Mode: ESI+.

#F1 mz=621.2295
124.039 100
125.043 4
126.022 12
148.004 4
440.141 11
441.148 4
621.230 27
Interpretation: Unknown. Retention time: 4.0 min.

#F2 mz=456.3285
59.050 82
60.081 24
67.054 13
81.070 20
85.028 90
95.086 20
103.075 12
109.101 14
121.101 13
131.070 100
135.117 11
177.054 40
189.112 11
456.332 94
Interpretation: Fragments are those of a acylcarnitine. Mass fits CAR 18:2;O2, C25H45NO6, as [M+H]+. Only the carbons, unsaturation and extra oxygens of the chain are known. Retention time: 3.8 min.
Fragment ions: 59.050 C3H7O+; 60.081 C3H10N+; 67.054 C5H7+; 81.070 C6H9+; 85.028 C4H5O2+; 95.086 C7H11+; 103.075 C5H11O2+; 109.101 C8H13+; 121.101 C9H13+; 131.070 C6H11O3+; 135.117 C10H15+; 177.054 C10H9O3+; 189.112 C9H17O4+; 456.332 C25H46NO6+ (precursor)

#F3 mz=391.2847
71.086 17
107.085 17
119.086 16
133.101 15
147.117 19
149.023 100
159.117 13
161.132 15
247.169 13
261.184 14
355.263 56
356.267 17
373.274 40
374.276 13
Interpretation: Composition C24H39O4+; not identified further. Class: Steroids and steroid derivatives. Retention time: 3.8 min.
Fragment ions: 71.086 C5H11+; 107.085 C8H11+; 119.086 C9H11+; 133.101 C10H13+; 147.117 C11H15+; 149.023 C8H5O3+; 159.117 C12H15+; 161.132 C12H17+; 247.169 C16H23O2+; 261.184 C17H25O2+; 355.263 C24H35O2+; 373.274 C24H37O3+

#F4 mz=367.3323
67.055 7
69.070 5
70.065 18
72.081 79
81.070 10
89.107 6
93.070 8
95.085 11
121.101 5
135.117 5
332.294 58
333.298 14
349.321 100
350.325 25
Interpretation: Composition C22H43N2O2+; not identified further. Retention time: 4.2 min.
Fragment ions: 67.055 C5H7+; 69.070 C5H9+; 70.065 C4H8N+; 72.081 C4H10N+; 81.070 C6H9+; 89.107 C4H13N2+; 93.070 C7H9+; 95.085 C7H11+; 121.101 C9H13+; 135.117 C10H15+; 332.294 C22H38NO+; 349.321 C22H41N2O+

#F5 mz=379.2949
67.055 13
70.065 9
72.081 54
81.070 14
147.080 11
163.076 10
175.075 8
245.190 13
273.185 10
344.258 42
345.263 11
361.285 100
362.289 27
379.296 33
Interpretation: Composition C22H39N2O3+; not identified further. Retention time: 4.0 min.
Fragment ions: 67.055 C5H7+; 70.065 C4H8N+; 72.081 C4H10N+; 81.070 C6H9+; 147.080 C10H11O+; 163.076 C10H11O2+; 175.075 C11H11O2+; 245.190 C17H25O+; 344.258 C22H34NO2+; 361.285 C22H37N2O2+; 379.296 C22H39N2O3+ (precursor)

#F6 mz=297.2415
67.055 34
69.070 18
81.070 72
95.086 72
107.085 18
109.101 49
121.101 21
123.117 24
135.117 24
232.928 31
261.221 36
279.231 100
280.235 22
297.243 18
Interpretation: Composition C18H33O3+; not identified further. Retention time: 3.8 min.
Fragment ions: 67.055 C5H7+; 69.070 C5H9+; 81.070 C6H9+; 95.086 C7H11+; 107.085 C8H11+; 109.101 C8H13+; 121.101 C9H13+; 123.117 C9H15+; 135.117 C10H15+; 261.221 C18H29O+; 279.231 C18H31O2+; 297.243 C18H33O3+ (precursor)

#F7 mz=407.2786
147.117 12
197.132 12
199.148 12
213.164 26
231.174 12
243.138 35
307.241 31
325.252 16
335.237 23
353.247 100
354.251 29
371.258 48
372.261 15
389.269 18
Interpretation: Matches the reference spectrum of 3-alpha-7-beta-12-keto. Formula C24H38O5, ion [M+H]+, structure CC(CCC(=O)O)C1CCC2C3C(O)CC4CC(O)CCC4(C)C3CC(=O)C12C. Compound class: Steroids and steroid derivatives. Retention time: 4.0 min.
Fragment ions: 147.117 C11H15+; 197.132 C15H17+; 199.148 C15H19+; 213.164 C16H21+; 231.174 C16H23O+; 307.241 C23H31+; 325.252 C23H33O+; 335.237 C24H31O+; 353.247 C24H33O2+; 371.258 C24H35O3+; 389.269 C24H37O4+

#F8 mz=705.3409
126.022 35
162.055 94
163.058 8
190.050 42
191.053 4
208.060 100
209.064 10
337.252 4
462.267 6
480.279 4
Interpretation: Unassigned. Retention time: 3.7 min.

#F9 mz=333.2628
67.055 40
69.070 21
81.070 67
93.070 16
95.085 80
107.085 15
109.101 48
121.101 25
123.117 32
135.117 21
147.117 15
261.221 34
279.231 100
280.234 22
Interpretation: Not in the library, but it fragments like 13,14-dihydro Prostaglandin F1-alpha (CCCCCC(O)CCC1C(O)CC(O)C1CCCCCCC(=O)O) offset by -26.0157 = -C2H2. That gives C18H36O5 ([M+H]+). Suggests C2H2 fewer. The link is tentative. Retention time: 3.8 min.
Fragment ions: 67.055 C5H7+; 69.070 C5H9+; 81.070 C6H9+; 93.070 C7H9+; 95.085 C7H11+; 107.085 C8H11+; 109.101 C8H13+; 121.101 C9H13+; 123.117 C9H15+; 135.117 C10H15+; 147.117 C11H15+; 261.221 C18H29O+; 279.231 C18H31O2+

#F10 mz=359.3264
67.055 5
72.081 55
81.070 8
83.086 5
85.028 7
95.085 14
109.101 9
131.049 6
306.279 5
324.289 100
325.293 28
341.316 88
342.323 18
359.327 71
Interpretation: C20H43N2O3+; most likely C20H42N2O3 as [M+H]+. No structure assigned. Retention time: 4.0 min.
Ranked candidates for C20H42N2O3 [M+H]+: NCCCCNC(=O)CCCCCCCCC(O)CCCCCCO (in silico): 0.09; NCCCCNC(=O)CCCCCCCC(O)CCCCCCCO (in silico): 0.07; something else: 0.84
Fragment ions: 67.055 C5H7+; 72.081 C4H10N+; 81.070 C6H9+; 83.086 C6H11+; 85.028 C4H5O2+; 95.085 C7H11+; 109.101 C8H13+; 306.279 C20H36NO+; 324.289 C20H38NO2+; 341.316 C20H41N2O2+; 359.327 C20H43N2O3+ (precursor)

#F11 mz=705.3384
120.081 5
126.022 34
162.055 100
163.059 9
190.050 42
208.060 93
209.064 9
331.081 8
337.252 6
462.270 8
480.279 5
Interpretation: Unassigned. Retention time: 3.9 min.

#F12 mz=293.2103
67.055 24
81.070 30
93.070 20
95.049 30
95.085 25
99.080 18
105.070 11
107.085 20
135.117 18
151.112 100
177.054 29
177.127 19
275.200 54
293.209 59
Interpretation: Composition C18H29O3+; not identified further. Retention time: 4.2 min.
Fragment ions: 67.055 C5H7+; 81.070 C6H9+; 93.070 C7H9+; 95.049 C6H7O+; 95.085 C7H11+; 99.080 C6H11O+; 105.070 C8H9+; 107.085 C8H11+; 135.117 C10H15+; 151.112 C10H15O+; 177.127 C12H17O+; 275.200 C18H27O2+; 293.209 C18H29O3+ (precursor)

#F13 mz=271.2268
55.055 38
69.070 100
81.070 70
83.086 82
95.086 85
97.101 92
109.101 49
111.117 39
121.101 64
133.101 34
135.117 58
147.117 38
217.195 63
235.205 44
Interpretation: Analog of 16-hydroxypalmitic acid (O=C(O)CCCCCCCCCCCCCCCO); mass difference -2.0157, -H2. Likely C16H30O3, observed as [M+H]+. Suggests two fewer hydrogens (one more ring or double bond). The scaffold is a hypothesis. Retention time: 3.9 min.
Fragment ions: 55.055 C4H7+; 69.070 C5H9+; 81.070 C6H9+; 83.086 C6H11+; 95.086 C7H11+; 97.101 C7H13+; 109.101 C8H13+; 111.117 C8H15+; 121.101 C9H13+; 133.101 C10H13+; 135.117 C10H15+; 147.117 C11H15+; 217.195 C16H25+; 235.205 C16H27O+

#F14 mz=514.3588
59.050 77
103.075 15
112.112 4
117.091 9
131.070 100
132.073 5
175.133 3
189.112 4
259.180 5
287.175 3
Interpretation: C24H52NO10+; most likely C24H48O10 as [M+NH4]+. No structure assigned. Retention time: 4.0 min.
Ranked candidates for C24H48O10 [M+NH4]+: CC(O)COC(C)COC(C)COC(C)COC(C)COC(C)COC(C)COC(C)C(=O)O (in silico): 0.16; CC(O)COC(C)COC(C)COC(C)C(=O)OC(C)COC(C)COC(C)COC(C)CO: 0.08; CC(O)COC(C)COC(C)COC(C)COC(C)COC(C)COC(C)COCCC(=O)O: 0.04; something else: 0.72
Fragment ions: 59.050 C3H7O+; 103.075 C5H11O2+; 117.091 C6H13O2+; 131.070 C6H11O3+; 189.112 C9H17O4+

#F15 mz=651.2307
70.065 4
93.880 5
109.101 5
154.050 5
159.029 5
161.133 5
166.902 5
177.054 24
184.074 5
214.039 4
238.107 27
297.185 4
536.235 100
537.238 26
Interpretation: Not annotated. Retention time: 4.2 min.

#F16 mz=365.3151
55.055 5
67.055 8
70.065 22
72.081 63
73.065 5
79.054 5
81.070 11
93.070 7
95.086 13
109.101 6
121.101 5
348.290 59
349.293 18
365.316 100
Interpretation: Composition C22H41N2O2+; not identified further. Retention time: 4.0 min.
Fragment ions: 55.055 C4H7+; 67.055 C5H7+; 70.065 C4H8N+; 72.081 C4H10N+; 73.065 C4H9O+; 79.054 C6H7+; 81.070 C6H9+; 93.070 C7H9+; 95.086 C7H11+; 109.101 C8H13+; 121.101 C9H13+; 348.290 C22H38NO2+; 365.316 C22H41N2O2+ (precursor)

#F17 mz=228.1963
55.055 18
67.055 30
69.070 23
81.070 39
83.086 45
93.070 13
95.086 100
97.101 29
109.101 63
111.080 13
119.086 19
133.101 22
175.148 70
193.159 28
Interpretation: Composition C13H26NO2+; not identified further. Class: Fatty Acyls. Retention time: 4.1 min.
Fragment ions: 55.055 C4H7+; 67.055 C5H7+; 69.070 C5H9+; 81.070 C6H9+; 83.086 C6H11+; 93.070 C7H9+; 95.086 C7H11+; 97.101 C7H13+; 109.101 C8H13+; 111.080 C7H11O+; 119.086 C9H11+; 133.101 C10H13+; 175.148 C13H19+; 193.159 C13H21O+

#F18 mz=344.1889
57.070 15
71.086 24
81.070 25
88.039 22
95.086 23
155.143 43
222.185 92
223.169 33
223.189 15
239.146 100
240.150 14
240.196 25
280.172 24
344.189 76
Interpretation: C17H30NO4S+; most likely C17H29NO4S as [M+H]+. No structure assigned. Class: Carboxylic acids and derivatives. Retention time: 4.1 min.
Fragment ions: 57.070 C4H9+; 71.086 C5H11+; 81.070 C6H9+; 88.039 C3H6NO2+; 95.086 C7H11+; 155.143 C10H19O+; 222.185 C14H24NO+; 223.169 C14H23O2+; 239.146 C14H23OS+; 240.196 C14H26NO2+; 280.172 C16H26NOS+; 344.189 C17H30NO4S+ (precursor)

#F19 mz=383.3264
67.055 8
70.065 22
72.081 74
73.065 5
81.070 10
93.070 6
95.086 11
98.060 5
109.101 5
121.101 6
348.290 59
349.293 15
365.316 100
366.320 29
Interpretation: C22H43N2O3+; most likely C22H42N2O3 as [M+H]+. No structure assigned. Retention time: 3.9 min.
Fragment ions: 67.055 C5H7+; 70.065 C4H8N+; 72.081 C4H10N+; 73.065 C4H9O+; 81.070 C6H9+; 93.070 C7H9+; 95.086 C7H11+; 98.060 C5H8NO+; 109.101 C8H13+; 121.101 C9H13+; 348.290 C22H38NO2+; 365.316 C22H41N2O2+

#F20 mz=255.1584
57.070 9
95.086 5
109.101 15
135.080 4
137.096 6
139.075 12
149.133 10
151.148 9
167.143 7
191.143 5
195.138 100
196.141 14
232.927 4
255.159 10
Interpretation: C14H23O4+; most likely C14H22O4 as [M+H]+. No structure assigned. Retention time: 4.2 min.
Fragment ions: 57.070 C4H9+; 95.086 C7H11+; 109.101 C8H13+; 135.080 C9H11O+; 137.096 C9H13O+; 139.075 C8H11O2+; 149.133 C11H17+; 151.148 C11H19+; 167.143 C11H19O+; 191.143 C13H19O+; 195.138 C12H19O2+; 255.159 C14H23O4+ (precursor)

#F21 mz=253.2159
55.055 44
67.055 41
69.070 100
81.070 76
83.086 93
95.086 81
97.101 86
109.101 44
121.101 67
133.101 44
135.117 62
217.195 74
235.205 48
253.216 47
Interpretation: Composition C16H29O2+; not identified further. Class: Fatty Acyls. Retention time: 3.9 min.
Fragment ions: 55.055 C4H7+; 67.055 C5H7+; 69.070 C5H9+; 81.070 C6H9+; 83.086 C6H11+; 95.086 C7H11+; 97.101 C7H13+; 109.101 C8H13+; 121.101 C9H13+; 133.101 C10H13+; 135.117 C10H15+; 217.195 C16H25+; 235.205 C16H27O+; 253.216 C16H29O2+ (precursor)

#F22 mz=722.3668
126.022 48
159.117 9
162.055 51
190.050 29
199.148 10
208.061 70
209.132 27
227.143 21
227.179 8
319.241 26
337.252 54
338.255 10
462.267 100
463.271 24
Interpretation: No annotation. Retention time: 4.1 min.

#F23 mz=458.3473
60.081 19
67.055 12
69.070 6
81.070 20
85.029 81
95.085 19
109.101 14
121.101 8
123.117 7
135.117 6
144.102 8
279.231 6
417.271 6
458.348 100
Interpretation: Fragments are those of a acylcarnitine. Mass fits CAR 18:1;O2, C25H47NO6, as [M+H]+. Retention time: 3.9 min.
Fragment ions: 60.081 C3H10N+; 67.055 C5H7+; 69.070 C5H9+; 81.070 C6H9+; 85.029 C4H5O2+; 95.085 C7H11+; 109.101 C8H13+; 121.101 C9H13+; 123.117 C9H15+; 135.117 C10H15+; 144.102 C7H14NO2+; 279.231 C18H31O2+; 458.348 C25H48NO6+ (precursor)

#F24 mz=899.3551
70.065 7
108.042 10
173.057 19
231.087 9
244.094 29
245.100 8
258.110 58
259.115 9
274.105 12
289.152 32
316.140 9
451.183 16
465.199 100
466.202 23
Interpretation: Unassigned. Retention time: 3.7 min.

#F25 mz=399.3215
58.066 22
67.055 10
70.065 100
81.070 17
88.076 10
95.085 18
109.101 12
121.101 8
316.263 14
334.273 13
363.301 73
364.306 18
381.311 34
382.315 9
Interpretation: Composition C22H43N2O4+; not identified further. Retention time: 3.9 min.
Fragment ions: 58.066 C3H8N+; 67.055 C5H7+; 70.065 C4H8N+; 81.070 C6H9+; 88.076 C4H10NO+; 95.085 C7H11+; 109.101 C8H13+; 121.101 C9H13+; 316.263 C21H34NO+; 334.273 C21H36NO2+; 363.301 C22H39N2O2+; 381.311 C22H41N2O3+

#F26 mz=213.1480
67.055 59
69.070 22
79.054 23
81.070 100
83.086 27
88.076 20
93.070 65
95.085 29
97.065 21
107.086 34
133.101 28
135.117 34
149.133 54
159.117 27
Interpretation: Composition C12H21O3+; not identified further. Retention time: 3.8 min.
Fragment ions: 67.055 C5H7+; 69.070 C5H9+; 79.054 C6H7+; 81.070 C6H9+; 83.086 C6H11+; 93.070 C7H9+; 95.085 C7H11+; 97.065 C6H9O+; 107.086 C8H11+; 133.101 C10H13+; 135.117 C10H15+; 149.133 C11H17+; 159.117 C12H15+

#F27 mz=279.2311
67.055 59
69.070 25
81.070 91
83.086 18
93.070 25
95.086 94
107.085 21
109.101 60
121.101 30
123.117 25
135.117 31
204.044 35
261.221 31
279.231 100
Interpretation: Composition C18H31O2+; not identified further. Class: Fatty Acyls. Retention time: 3.7 min.
Fragment ions: 67.055 C5H7+; 69.070 C5H9+; 81.070 C6H9+; 83.086 C6H11+; 93.070 C7H9+; 95.086 C7H11+; 107.085 C8H11+; 109.101 C8H13+; 121.101 C9H13+; 123.117 C9H15+; 135.117 C10H15+; 261.221 C18H29O+; 279.231 C18H31O2+ (precursor)

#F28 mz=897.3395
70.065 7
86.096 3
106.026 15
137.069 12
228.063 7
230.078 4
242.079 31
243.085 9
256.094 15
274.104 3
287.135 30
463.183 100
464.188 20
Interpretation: No confident match or formula. Retention time: 3.8 min.

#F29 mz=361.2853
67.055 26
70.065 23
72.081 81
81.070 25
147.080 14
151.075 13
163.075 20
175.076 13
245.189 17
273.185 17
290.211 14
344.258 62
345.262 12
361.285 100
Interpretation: Composition C22H37N2O2+; not identified further. Retention time: 3.9 min.
Fragment ions: 67.055 C5H7+; 70.065 C4H8N+; 72.081 C4H10N+; 81.070 C6H9+; 147.080 C10H11O+; 151.075 C9H11O2+; 163.075 C10H11O2+; 175.076 C11H11O2+; 245.189 C17H25O+; 273.185 C18H25O2+; 290.211 C18H28NO2+; 344.258 C22H34NO2+; 361.285 C22H37N2O2+ (precursor)

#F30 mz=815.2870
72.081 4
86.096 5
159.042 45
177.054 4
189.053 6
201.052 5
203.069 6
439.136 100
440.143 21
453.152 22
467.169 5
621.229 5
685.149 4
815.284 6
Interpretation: No confident match or formula. Retention time: 4.2 min.

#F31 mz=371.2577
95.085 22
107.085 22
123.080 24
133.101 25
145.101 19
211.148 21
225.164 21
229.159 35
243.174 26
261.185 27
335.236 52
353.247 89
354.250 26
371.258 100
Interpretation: Composition C24H35O3+; not identified further. Class: Steroids and steroid derivatives. Retention time: 4.0 min.
Fragment ions: 95.085 C7H11+; 107.085 C8H11+; 123.080 C8H11O+; 133.101 C10H13+; 145.101 C11H13+; 211.148 C16H19+; 225.164 C17H21+; 229.159 C16H21O+; 243.174 C17H23O+; 261.185 C17H25O2+; 335.236 C24H31O+; 353.247 C24H33O2+; 371.258 C24H35O3+ (precursor)

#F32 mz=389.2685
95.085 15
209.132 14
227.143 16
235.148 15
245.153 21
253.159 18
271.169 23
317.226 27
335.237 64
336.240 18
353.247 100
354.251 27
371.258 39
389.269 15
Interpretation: Composition C24H37O4+; not identified further. Class: Steroids and steroid derivatives. Retention time: 4.0 min.
Fragment ions: 95.085 C7H11+; 209.132 C16H17+; 227.143 C16H19O+; 245.153 C16H21O2+; 271.169 C18H23O2+; 317.226 C24H29+; 335.237 C24H31O+; 353.247 C24H33O2+; 371.258 C24H35O3+; 389.269 C24H37O4+ (precursor)

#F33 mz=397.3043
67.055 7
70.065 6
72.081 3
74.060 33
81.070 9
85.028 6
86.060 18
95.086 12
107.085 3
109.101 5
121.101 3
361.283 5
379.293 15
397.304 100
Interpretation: C22H41N2O4+; most likely C22H40N2O4 as [M+H]+. No structure assigned. Retention time: 4.0 min.
Fragment ions: 67.055 C5H7+; 70.065 C4H8N+; 72.081 C4H10N+; 74.060 C3H8NO+; 81.070 C6H9+; 85.028 C4H5O2+; 86.060 C4H8NO+; 95.086 C7H11+; 107.085 C8H11+; 109.101 C8H13+; 121.101 C9H13+; 361.283 C22H37N2O2+; 379.293 C22H39N2O3+; 397.304 C22H41N2O4+ (precursor)

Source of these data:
Organism or sample type: Mus musculus
MS platform: Q Exactive
Preparation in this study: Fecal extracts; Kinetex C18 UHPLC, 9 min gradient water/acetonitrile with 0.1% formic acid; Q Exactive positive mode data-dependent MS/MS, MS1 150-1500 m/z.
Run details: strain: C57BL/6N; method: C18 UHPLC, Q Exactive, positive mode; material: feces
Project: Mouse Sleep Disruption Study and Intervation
